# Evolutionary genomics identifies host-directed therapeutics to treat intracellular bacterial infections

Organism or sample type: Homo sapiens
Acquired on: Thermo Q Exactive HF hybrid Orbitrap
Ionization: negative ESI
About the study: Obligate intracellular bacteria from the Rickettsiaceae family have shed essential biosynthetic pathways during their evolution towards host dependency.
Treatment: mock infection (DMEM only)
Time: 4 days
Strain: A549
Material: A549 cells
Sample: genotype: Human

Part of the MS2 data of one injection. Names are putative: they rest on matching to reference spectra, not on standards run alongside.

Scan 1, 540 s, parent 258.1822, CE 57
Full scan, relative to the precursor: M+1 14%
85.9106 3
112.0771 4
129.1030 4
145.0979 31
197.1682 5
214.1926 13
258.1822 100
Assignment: C12H24N3O3-; most likely C12H25N3O3 as [M-H]-. No structure assigned. Class: Carboxylic acids and derivatives. Confidence 0.98.
Peak formulas, by exact mass: 112.0771 C6H10NO- loss of C6H14N2O2; 129.1030 C6H13N2O- loss of C6H11NO2; 145.0979 C6H13N2O2- loss of C6H11NO; 214.1926 C11H24N3O- loss of CO2; 258.1822 precursor
Structure candidates for C12H25N3O3 [M-H]-, most likely first: isoleucyl-lysine, CCC(C)C(N)C(=O)NC(CCCCN)C(=O)O (0.19); leucyllysine, CC(C)CC(N)C(=O)NC(CCCCN)C(=O)O (0.12); 2-amino-6-(6-aminohexanoylamino)hexanoic acid, NCCCCCC(=O)NCCCCC(N)C(=O)O (0.04); not listed (0.65)

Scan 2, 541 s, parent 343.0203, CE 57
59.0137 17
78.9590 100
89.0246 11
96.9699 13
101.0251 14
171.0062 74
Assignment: Tentative composition C6H17O12P2-. Confidence 0.86.
Peak formulas, by exact mass: 59.0137 C2H3O2-; 78.9590 O3P-; 89.0246 C3H5O3-; 96.9699 H2O4P-; 101.0251 C4H5O3-; 171.0062 C3H8O6P- loss of C3H9O6P

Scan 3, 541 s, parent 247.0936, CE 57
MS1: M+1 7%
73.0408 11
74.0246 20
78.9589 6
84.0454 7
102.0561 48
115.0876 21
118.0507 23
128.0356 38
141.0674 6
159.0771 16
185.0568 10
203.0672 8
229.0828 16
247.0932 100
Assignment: C9H15N2O6-; most likely C9H16N2O6 as [M-H]-. No structure assigned. Class: Carboxylic acids and derivatives. Confidence 0.96.
Peak formulas, by exact mass: 73.0408 C2H5N2O- loss of C7H10O5; 74.0246 C2H4NO2- loss of C7H11NO4; 84.0454 C4H6NO- loss of C5H9NO5; 102.0561 C4H8NO2- loss of C5H7NO4; 115.0876 C5H11N2O- loss of C4H4O5; 118.0507 C4H8NO3- loss of C5H7NO3; 128.0356 C5H6NO3- loss of C4H9NO3; 141.0674 C6H9N2O2- loss of C3H6O4; 159.0771 C6H11N2O3- loss of C3H4O3; 185.0568 C7H9N2O4- loss of C2H6O2; 203.0672 C7H11N2O5- loss of C2H4O; 229.0828 C9H13N2O5- loss of H2O; 247.0932 precursor
Structure candidates for C9H16N2O6 [M-H]-, most likely first: Thr-Glu, CC(O)C(N)C(=O)NC(CCC(=O)O)C(=O)O (0.18); Glu-Thr, CC(O)C(NC(=O)C(N)CCC(=O)O)C(=O)O (0.12); not listed (0.70)

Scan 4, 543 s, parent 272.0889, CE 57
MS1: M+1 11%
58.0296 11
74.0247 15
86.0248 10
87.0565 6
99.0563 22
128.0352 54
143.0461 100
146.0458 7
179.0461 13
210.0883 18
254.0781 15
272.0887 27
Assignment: The ion is C10H14N3O6-. Class: Carboxylic acids and derivatives. Confidence 1.00.
Peak formulas, by exact mass: 58.0296 C2H4NO-; 74.0247 C2H4NO2- loss of C8H10N2O4; 86.0248 C3H4NO2- loss of C7H10N2O4; 87.0565 C3H7N2O- loss of C7H7NO5; 99.0563 C4H7N2O- loss of C6H7NO5; 128.0352 C5H6NO3- loss of C5H8N2O3; 143.0461 C5H7N2O3- loss of C5H7NO3; 146.0458 C5H8NO4- loss of C5H6N2O2; 179.0461 C8H7N2O3- loss of C2H7NO3; 210.0883 C9H12N3O3- loss of CH2O3; 254.0781 C10H12N3O5- loss of H2O; 272.0887 precursor

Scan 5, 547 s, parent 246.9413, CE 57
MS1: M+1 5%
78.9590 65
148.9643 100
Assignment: C3H5O9P2-; most likely C3H6O9P2 as [M-H]-. No structure assigned. Confidence 0.98.
Peak formulas, by exact mass: 78.9590 O3P- loss of C3H5O6P; 148.9643 C3H2O5P- loss of H3PO4
Structure candidates for C3H6O9P2 [M-H]-, most likely first: 2-[hydroxy(phosphonooxy)phosphoryl]oxyprop-2-enoic acid, C=C(OP(=O)(O)OP(=O)(O)O)C(=O)O (0.22); cDPG, O=C(O)C1COP(=O)(O)OP(=O)(O)O1 (0.04); not listed (0.74)

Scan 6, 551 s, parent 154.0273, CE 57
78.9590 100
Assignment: C3H9NO4P-; most likely C3H10NO4P as [M-H]-. No structure assigned. Confidence 0.93.
Peak formulas, by exact mass: 78.9590 O3P- loss of C3H9NO
Structure candidates for C3H10NO4P [M-H]-, most likely first: N-Methylethanolamine phosphate, CNCCOP(=O)(O)O (0.11); 2-aminoethyl methyl hydrogen phosphate, COP(=O)(O)OCCN (0.05); not listed (0.84)

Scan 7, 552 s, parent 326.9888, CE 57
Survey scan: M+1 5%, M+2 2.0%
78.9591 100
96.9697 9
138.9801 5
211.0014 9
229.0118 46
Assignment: C5H13O12P2-; most likely C5H14O12P2 as [M-H]-. No structure assigned. Confidence 0.94.
Peak formulas, by exact mass: 78.9591 O3P-; 96.9697 H2O4P-; 138.9801 C2H4O5P- loss of C3H9O7P; 229.0118 C5H10O8P- loss of H3PO4
Structure candidates for C5H14O12P2 [M-H]-, most likely first: O=P(O)(O)OCC(O)C(O)C(O)(O)COP(=O)(O)O (0.06); O=P(O)(O)OCC(O)C(O)C(O)C(O)OP(=O)(O)O (in silico) (0.05); not listed (0.89)

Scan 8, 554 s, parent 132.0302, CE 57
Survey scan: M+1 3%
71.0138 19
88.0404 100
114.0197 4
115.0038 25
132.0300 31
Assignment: The ion is C4H6NO4-. Class: Carboxylic acids and derivatives. Confidence 1.00.
Peak formulas, by exact mass: 71.0138 C3H3O2- loss of CH3NO2; 88.0404 C3H6NO2- loss of CO2; 114.0197 C4H4NO3- loss of H2O; 115.0038 C4H3O4- loss of NH3; 132.0300 precursor

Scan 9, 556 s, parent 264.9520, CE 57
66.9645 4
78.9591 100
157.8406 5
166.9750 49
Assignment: C3H7O10P2-; most likely C3H8O10P2 as [M-H]-. No structure assigned. Class: Organooxygen compounds. Confidence 0.97.
Peak formulas, by exact mass: 78.9591 O3P- loss of C3H7O7P; 166.9750 C3H4O6P- loss of H3PO4
Structure candidates for C3H8O10P2 [M-H]-, most likely first: 1,3-Bisphosphoglyceric acid, O=C(OP(=O)(O)O)C(O)COP(=O)(O)O (0.21); 2,3-Bisphosphoglyceric acid, O=C(O)C(COP(=O)(O)O)OP(=O)(O)O (0.11); not listed (0.68)

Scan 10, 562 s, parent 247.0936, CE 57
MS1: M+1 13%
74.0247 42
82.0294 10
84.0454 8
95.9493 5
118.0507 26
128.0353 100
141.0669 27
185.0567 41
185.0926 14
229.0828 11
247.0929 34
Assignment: The ion is C9H15N2O6-. Class: Carboxylic acids and derivatives. Confidence 1.00.
Peak formulas, by exact mass: 74.0247 C2H4NO2- loss of C7H11NO4; 82.0294 C4H4NO- loss of C5H11NO5; 84.0454 C4H6NO- loss of C5H9NO5; 118.0507 C4H8NO3- loss of C5H7NO3; 128.0353 C5H6NO3- loss of C4H9NO3; 141.0669 C6H9N2O2- loss of C3H6O4; 185.0567 C7H9N2O4- loss of C2H6O2; 185.0926 C8H13N2O3- loss of CH2O3; 229.0828 C9H13N2O5- loss of H2O; 247.0929 precursor

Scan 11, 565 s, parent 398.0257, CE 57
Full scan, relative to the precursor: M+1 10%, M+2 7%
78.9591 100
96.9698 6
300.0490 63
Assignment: C8H18NO13P2-; most likely C8H19NO13P2 as [M-H]-. No structure assigned. Confidence 0.95.
Peak formulas, by exact mass: 78.9591 O3P-; 96.9698 H2O4P-; 300.0490 C8H15NO9P- loss of H3PO4

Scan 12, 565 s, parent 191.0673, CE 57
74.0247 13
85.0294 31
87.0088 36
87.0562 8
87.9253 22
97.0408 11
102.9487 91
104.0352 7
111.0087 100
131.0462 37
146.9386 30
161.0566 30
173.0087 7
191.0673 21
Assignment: The ion is C6H11N2O5-. Class: Carboxylic acids and derivatives. Confidence 0.99.
Peak formulas, by exact mass: 74.0247 C2H4NO2- loss of C4H7NO3; 85.0294 C4H5O2- loss of C2H6N2O3; 87.0088 C3H3O3- loss of C3H8N2O2; 87.0562 C3H7N2O- loss of C3H4O4; 97.0408 C4H5N2O- loss of C2H6O4; 104.0352 C3H6NO3- loss of C3H5NO2; 111.0087 C5H3O3- loss of CH8N2O2; 131.0462 C4H7N2O3- loss of C2H4O2; 161.0566 C5H9N2O4- loss of CH2O; 191.0673 precursor

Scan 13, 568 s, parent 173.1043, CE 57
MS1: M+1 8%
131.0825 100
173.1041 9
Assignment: C6H14N4O2, seen as [M-H]-; assigned to Arginine, NC(N)=NCCCC(N)C(=O)O. Confidence 0.92.
Peak formulas, by exact mass: 131.0825 C5H11N2O2- loss of CH2N2; 173.1041 precursor
Structure candidates for C6H14N4O2 [M-H]-, most likely first: Arginine, NC(N)=NCCCC(N)C(=O)O (0.92); not listed (0.08)

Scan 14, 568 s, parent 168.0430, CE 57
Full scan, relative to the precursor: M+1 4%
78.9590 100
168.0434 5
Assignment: C4H11NO4P-; most likely C4H12NO4P as [M-H]-. No structure assigned. Class: Organic phosphoric acids and derivatives. Confidence 1.00.
Peak formulas, by exact mass: 78.9590 O3P- loss of C4H11NO; 168.0434 precursor
Structure candidates for C4H12NO4P [M-H]-, most likely first: Demanyl phosphate, CN(C)CCOP(=O)(O)O (0.46); 2-(ethylamino)ethyl dihydrogen phosphate, CCNCCOP(=O)(O)O (0.09); (2-amino-2-methylpropyl) dihydrogen phosphate, CC(C)(N)COP(=O)(O)O (0.03); not listed (0.42)

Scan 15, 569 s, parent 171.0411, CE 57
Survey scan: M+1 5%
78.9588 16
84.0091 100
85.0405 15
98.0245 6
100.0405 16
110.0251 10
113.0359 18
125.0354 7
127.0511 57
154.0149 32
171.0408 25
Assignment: The ion is C6H7N2O4-. Class: Carboxylic acids and derivatives. Confidence 1.00.
Peak formulas, by exact mass: 84.0091 C3H2NO2- loss of C3H5NO2; 85.0405 C3H5N2O- loss of C3H2O3; 98.0245 C4H4NO2- loss of C2H3NO2; 100.0405 C4H6NO2- loss of C2HNO2; 110.0251 C5H4NO2- loss of CH3NO2; 113.0359 C4H5N2O2- loss of C2H2O2; 125.0354 C5H5N2O2- loss of CH2O2; 127.0511 C5H7N2O2- loss of CO2; 154.0149 C6H4NO4- loss of NH3; 171.0408 precursor

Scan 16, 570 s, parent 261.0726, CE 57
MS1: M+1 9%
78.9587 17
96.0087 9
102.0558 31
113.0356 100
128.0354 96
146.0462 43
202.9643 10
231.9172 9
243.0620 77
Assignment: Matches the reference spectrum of Asp-Glu. Formula C9H14N2O7, ion [M-H]-, structure NC(CC(=O)O)C(=O)NC(CCC(=O)O)C(=O)O. Isomers are not excluded.
Peak formulas, by exact mass: 96.0087 C4H2NO2- loss of C5H11NO5; 102.0558 C4H8NO2- loss of C5H5NO5; 113.0356 C4H5N2O2- loss of C5H8O5; 128.0354 C5H6NO3- loss of C4H7NO4; 146.0462 C5H8NO4- loss of C4H5NO3; 243.0620 C9H11N2O6- loss of H2O

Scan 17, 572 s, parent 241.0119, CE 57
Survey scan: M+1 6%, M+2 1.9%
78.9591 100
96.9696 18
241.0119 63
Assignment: C6H10O8P-; most likely C6H11O8P as [M-H]-. No structure assigned. Confidence 0.98.
Peak formulas, by exact mass: 78.9591 O3P- loss of C6H10O5; 96.9696 H2O4P- loss of C6H8O4; 241.0119 precursor
Structure candidates for C6H11O8P [M-H]-, most likely first: Inositol cyclic phosphate, O=P1(O)OC2C(O)C(O)C(O)C(O)C2O1 (0.41); O=C1COP(=O)(O)OCC(O)C(O)C1O (0.04); O=P1(O)OC2OC(C(O)CO)C(O)C2O1 (0.03); not listed (0.52)

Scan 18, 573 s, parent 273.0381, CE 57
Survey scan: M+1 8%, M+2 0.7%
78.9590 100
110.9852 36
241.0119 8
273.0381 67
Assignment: C7H14O9P-; most likely C7H15O9P as [M-H]-. No structure assigned. Confidence 1.00.
Peak formulas, by exact mass: 78.9590 O3P- loss of C7H14O6; 110.9852 CH4O4P- loss of C6H10O5; 241.0119 C6H10O8P- loss of CH4O; 273.0381 precursor
Structure candidates for C7H15O9P [M-H]-, most likely first: COP(=O)(O)OC1C(O)C(O)C(O)C(O)C1O (0.48); COP(=O)(O)OC1OC(CO)C(O)C(O)C1O (0.09); COC1C(O)C(O)C(O)C(O)C1OP(=O)(O)O (0.04); not listed (0.39)

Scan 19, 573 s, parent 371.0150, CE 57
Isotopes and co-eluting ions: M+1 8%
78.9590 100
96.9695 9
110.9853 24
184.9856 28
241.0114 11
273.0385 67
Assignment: C7H17O13P2-; most likely C7H18O13P2 as [M-H]-. No structure assigned. Confidence 0.72.
Peak formulas, by exact mass: 78.9590 O3P-; 96.9695 H2O4P-; 110.9853 CH4O4P-; 184.9856 C3H6O7P- loss of C4H11O6P; 241.0114 C6H10O8P- loss of CH7O5P; 273.0385 C7H14O9P- loss of H3PO4

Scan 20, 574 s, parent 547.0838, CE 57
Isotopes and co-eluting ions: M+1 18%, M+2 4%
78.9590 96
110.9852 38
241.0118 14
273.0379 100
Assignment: The ion is C14H29O18P2-. Confidence 0.96.
Peak formulas, by exact mass: 78.9590 O3P-; 110.9852 CH4O4P-; 241.0118 C6H10O8P-; 273.0379 C7H14O9P-

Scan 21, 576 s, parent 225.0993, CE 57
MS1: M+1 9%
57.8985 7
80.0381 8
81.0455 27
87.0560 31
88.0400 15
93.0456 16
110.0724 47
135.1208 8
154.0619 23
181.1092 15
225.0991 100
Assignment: C9H13N4O3-; most likely C9H14N4O3 as [M-H]-. No structure assigned. Class: Carboxylic acids and derivatives. Confidence 0.98.
Peak formulas, by exact mass: 80.0381 C4H4N2-•; 81.0455 C4H5N2- loss of C5H8N2O3; 87.0560 C3H7N2O- loss of C6H6N2O2; 88.0400 C3H6NO2- loss of C6H7N3O; 93.0456 C5H5N2- loss of C4H8N2O3; 110.0724 C5H8N3- loss of C4H5NO3; 154.0619 C6H8N3O2- loss of C3H5NO; 181.1092 C8H13N4O- loss of CO2; 225.0991 precursor
Structure candidates for C9H14N4O3 [M-H]-, most likely first: Alanylhistidine, CC(N)C(=O)NC(Cc1cnc[nH]1)C(=O)O (0.42); Carnosine, NCCC(=O)NC(Cc1cnc[nH]1)C(=O)O (0.34); not listed (0.24)

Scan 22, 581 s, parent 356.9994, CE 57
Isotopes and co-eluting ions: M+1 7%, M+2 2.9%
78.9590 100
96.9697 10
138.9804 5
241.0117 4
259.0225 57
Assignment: C6H15O13P2-; most likely C6H16O13P2 as [M-H]-. No structure assigned. Confidence 0.91.
Peak formulas, by exact mass: 78.9590 O3P-; 96.9697 H2O4P-; 138.9804 C2H4O5P-; 259.0225 C6H12O9P- loss of H3PO4
Structure candidates for C6H16O13P2 [M-H]-, most likely first: O=P(O)(O)OCC(O)C(O)C(O)C(O)C(O)OP(=O)(O)O (in silico) (0.14); O=P(O)(O)OCC(O)C(O)C(O)C(O)(O)COP(=O)(O)O (in silico) (0.03); not listed (0.83)

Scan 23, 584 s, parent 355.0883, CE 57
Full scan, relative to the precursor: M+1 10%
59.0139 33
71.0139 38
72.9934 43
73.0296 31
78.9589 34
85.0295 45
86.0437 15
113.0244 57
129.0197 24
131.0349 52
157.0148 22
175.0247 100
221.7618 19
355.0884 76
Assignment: C12H19O12-; most likely C12H20O12 as [M-H]-. No structure assigned. Confidence 0.97.
Peak formulas, by exact mass: 59.0139 C2H3O2-; 71.0139 C3H3O2-; 72.9934 C2HO3-; 73.0296 C3H5O2-; 85.0295 C4H5O2-; 113.0244 C5H5O3-; 129.0197 C5H5O4-; 131.0349 C5H7O4-; 157.0148 C6H5O5- loss of C6H14O7; 175.0247 C6H7O6- loss of C6H12O6; 355.0884 precursor

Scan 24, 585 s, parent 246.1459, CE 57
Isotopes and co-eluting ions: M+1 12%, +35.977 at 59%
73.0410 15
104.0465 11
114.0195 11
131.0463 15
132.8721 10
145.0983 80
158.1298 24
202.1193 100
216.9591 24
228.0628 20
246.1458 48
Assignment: Ion C10H20N3O4-; neutral C10H21N3O4, RDBE 2; structure open.
Peak formulas, by exact mass: 73.0410 C2H5N2O- loss of C8H15NO3; 114.0195 C4H4NO3- loss of C6H16N2O; 131.0463 C4H7N2O3- loss of C6H13NO; 145.0983 C6H13N2O2- loss of C4H7NO2; 158.1298 C7H16N3O- loss of C3H4O3; 202.1193 C8H16N3O3- loss of C2H4O; 246.1458 precursor

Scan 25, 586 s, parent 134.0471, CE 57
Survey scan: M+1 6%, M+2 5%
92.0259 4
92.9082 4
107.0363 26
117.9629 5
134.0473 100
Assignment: The ion is C5H4N5-. May be an in-source fragment. Confidence 1.00.
Peak formulas, by exact mass: 92.0259 C4H2N3- loss of CH2N2; 107.0363 C4H3N4- loss of HCN; 134.0473 precursor

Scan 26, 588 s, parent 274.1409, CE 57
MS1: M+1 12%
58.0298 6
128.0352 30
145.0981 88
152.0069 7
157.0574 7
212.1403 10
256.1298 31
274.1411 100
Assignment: The ion is C11H20N3O5-. Class: Carboxylic acids and derivatives. Confidence 1.00.
Peak formulas, by exact mass: 58.0298 C2H4NO-; 128.0352 C5H6NO3- loss of C6H14N2O2; 145.0981 C6H13N2O2- loss of C5H7NO3; 212.1403 C10H18N3O2- loss of CH2O3; 256.1298 C11H18N3O4- loss of H2O; 274.1411 precursor

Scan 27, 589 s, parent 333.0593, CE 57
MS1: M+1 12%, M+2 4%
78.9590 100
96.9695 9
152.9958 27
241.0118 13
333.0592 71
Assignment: The ion is C9H18O11P-. Confidence 1.00.
Peak formulas, by exact mass: 78.9590 O3P-; 96.9695 H2O4P-; 152.9958 C3H6O5P- loss of C6H12O6; 241.0118 C6H10O8P- loss of C3H8O3; 333.0592 precursor

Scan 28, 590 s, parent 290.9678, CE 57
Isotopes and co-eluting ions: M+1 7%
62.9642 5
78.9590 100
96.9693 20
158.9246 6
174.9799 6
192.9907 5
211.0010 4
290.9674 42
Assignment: C5H9O10P2-; most likely C5H10O10P2 as [M-H]-. No structure assigned. Confidence 0.87.
Peak formulas, by exact mass: 78.9590 O3P-; 96.9693 H2O4P- loss of C5H7O6P; 192.9907 C5H6O6P- loss of H3PO4; 211.0010 C5H8O7P- loss of HPO3; 290.9674 precursor
Structure candidates for C5H10O10P2 [M-H]-, most likely first: 5-phospho-ribose cyclic-1,2-phosphate, O=P(O)(O)OCC1OC2OP(=O)(O)OC2C1O (0.17); O=C1COP(=O)(O)OP(=O)(O)OCC(O)C1O (0.05); not listed (0.78)

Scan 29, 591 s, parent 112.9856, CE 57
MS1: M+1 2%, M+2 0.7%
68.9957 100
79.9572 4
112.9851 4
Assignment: C2F3O2-; most likely C2HF3O2 as [M-H]-. No structure assigned. Class: Carboxylic acids and derivatives. Confidence 0.99.
Peak formulas, by exact mass: 68.9957 CF3- loss of CO2; 112.9851 precursor
Structure candidates for C2HF3O2 [M-H]-, most likely first: Trifluoroacetic acid, O=C(O)C(F)(F)F (0.50); 2,2-difluoro-2-hydroxyacetyl fluoride, O=C(F)C(O)(F)F (0.09); 3,3,4-trifluorodioxetane, FC1OOC1(F)F (0.04); not listed (0.37)

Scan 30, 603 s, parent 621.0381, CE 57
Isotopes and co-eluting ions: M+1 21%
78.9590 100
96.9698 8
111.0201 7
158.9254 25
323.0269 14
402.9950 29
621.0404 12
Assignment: C17H23N2O19P2-; most likely C17H24N2O19P2 as [M-H]-. No structure assigned. Confidence 0.97.
Peak formulas, by exact mass: 78.9590 O3P-; 96.9698 H2O4P-; 111.0201 C4H3N2O2-; 621.0404 precursor
Structure candidates for C17H24N2O19P2 [M-H]-, most likely first: CC(=O)OC1C(C(=O)O)OC(OP(=O)(O)OP(=O)(O)OCC2OC(n3ccc(=O)[nH]c3=O)C(O)C2O)C(O)C1O (in silico) (0.07); CC(=O)OC1C(OP(=O)(O)OP(=O)(O)OCC2OC(n3ccc(=O)[nH]c3=O)C(O)C2O)OC(C(=O)O)C(O)C1O (in silico) (0.06); CC(=O)OC1C(O)C(OP(=O)(O)OP(=O)(O)OCC2OC(n3ccc(=O)[nH]c3=O)C(O)C2O)OC(C(=O)O)C1O (in silico) (0.04); not listed (0.83)

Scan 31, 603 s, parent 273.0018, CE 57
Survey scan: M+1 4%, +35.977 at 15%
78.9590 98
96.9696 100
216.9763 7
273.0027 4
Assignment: C6H10O10P-; most likely C6H11O10P as [M-H]-. No structure assigned. Class: Organooxygen compounds. Confidence 0.98.
Peak formulas, by exact mass: 78.9590 O3P- loss of C6H10O7; 96.9696 H2O4P- loss of C6H8O6; 216.9763 C3H6O9P- loss of C3H4O; 273.0027 precursor
Structure candidates for C6H11O10P [M-H]-, most likely first: glucuronic acid 1-phosphate, O=C(O)C1OC(OP(=O)(O)O)C(O)C(O)C1O (0.12); 6-phospho-2-dehydro-gluconate, O=C(O)C(=O)C(O)C(O)C(O)COP(=O)(O)O (0.10); 2,3,4-trihydroxy-6-oxo-5-phosphonooxyhexanoic acid, O=CC(OP(=O)(O)O)C(O)C(O)C(O)C(=O)O (0.06); 4,5,6-trihydroxy-2-oxo-3-phosphonooxyhexanoic acid, O=C(O)C(=O)C(OP(=O)(O)O)C(O)C(O)CO (0.04); not listed (0.68)

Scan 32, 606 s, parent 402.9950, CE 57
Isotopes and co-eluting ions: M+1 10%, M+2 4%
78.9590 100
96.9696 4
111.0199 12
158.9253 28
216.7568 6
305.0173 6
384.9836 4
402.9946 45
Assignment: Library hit: Uridine 5'-diphosphate; C9H14N2O12P2; [M-H]-; OP(=O)(O)OP(=O)(O)OCC1OC(n2ccc(=O)[nH]c2=O)C(O)C1O. Stereochemistry is not determined. Class: Pyrimidine nucleotides. Co-elutes with 30, which gives this ion as a fragment: possibly formed in the source.
Peak formulas, by exact mass: 78.9590 O3P- metaphosphate; 96.9696 H2O4P- dihydrogen phosphate; 111.0199 C4H3N2O2-; 402.9946 precursor

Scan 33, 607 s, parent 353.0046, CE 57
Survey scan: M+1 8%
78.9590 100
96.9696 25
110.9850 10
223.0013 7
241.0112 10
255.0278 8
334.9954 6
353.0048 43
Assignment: C7H15O12P2-; most likely C7H16O12P2 as [M-H]-. No structure assigned. Class: Organooxygen compounds. Confidence 0.98.
Peak formulas, by exact mass: 78.9590 O3P-; 96.9696 H2O4P-; 110.9850 CH4O4P-; 223.0013 C6H8O7P- loss of CH7O5P; 241.0112 C6H10O8P- loss of CH5O4P; 255.0278 C7H12O8P- loss of H3PO4; 353.0048 precursor
Structure candidates for C7H16O12P2 [M-H]-, most likely first: COP(=O)(O)OC1C(O)C(O)C(O)C(O)C1OP(=O)(O)O (in silico) (0.07); COC1C(O)C(O)C(OP(=O)(O)O)C(O)C1OP(=O)(O)O (0.06); COP(=O)(O)OC1C(O)C(O)C(OP(=O)(O)O)C(O)C1O (in silico) (0.04); COP(=O)(O)OC1C(O)C(O)C(O)C(OP(=O)(O)O)C1O (in silico) (0.03); not listed (0.80)

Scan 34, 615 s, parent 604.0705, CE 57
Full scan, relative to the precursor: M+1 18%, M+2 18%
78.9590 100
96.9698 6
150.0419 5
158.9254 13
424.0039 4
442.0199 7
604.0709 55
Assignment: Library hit: Guanosine diphosphate mannose; C16H25N5O16P2; [M-H]-; O(C1OC(CO)C(O)C(O)C1O)P(=O)(O)OP(=O)(O)OCC1OC(n2cnc3c(=O)[nH]c(N)nc32)C(O)C1O. A positional isomer or stereoisomer could give the same spectrum. (Nucleosides, nucleotides, and analogues > Purine nucleotides).
Peak formulas, by exact mass: 78.9590 O3P-; 96.9698 H2O4P-; 150.0419 C5H4N5O-; 604.0709 precursor

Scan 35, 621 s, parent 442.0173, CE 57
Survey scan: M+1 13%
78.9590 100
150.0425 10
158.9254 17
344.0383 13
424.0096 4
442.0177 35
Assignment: [M-H]-, C10H15N5O11P2, Nc1nc2c(ncn2C2OC(COP(=O)(O)OP(=O)(O)O)C(O)C2O)c(=O)[nH]1, Guanosine diphosphate [level 2].
Peak formulas, by exact mass: 78.9590 O3P- metaphosphate; 150.0425 C5H4N5O-; 442.0177 precursor

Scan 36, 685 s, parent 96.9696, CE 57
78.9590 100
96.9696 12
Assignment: The ion is H2O4P-. May be an in-source fragment. Confidence 0.98.
Peak formulas, by exact mass: 78.9590 O3P- loss of H2O; 96.9696 precursor
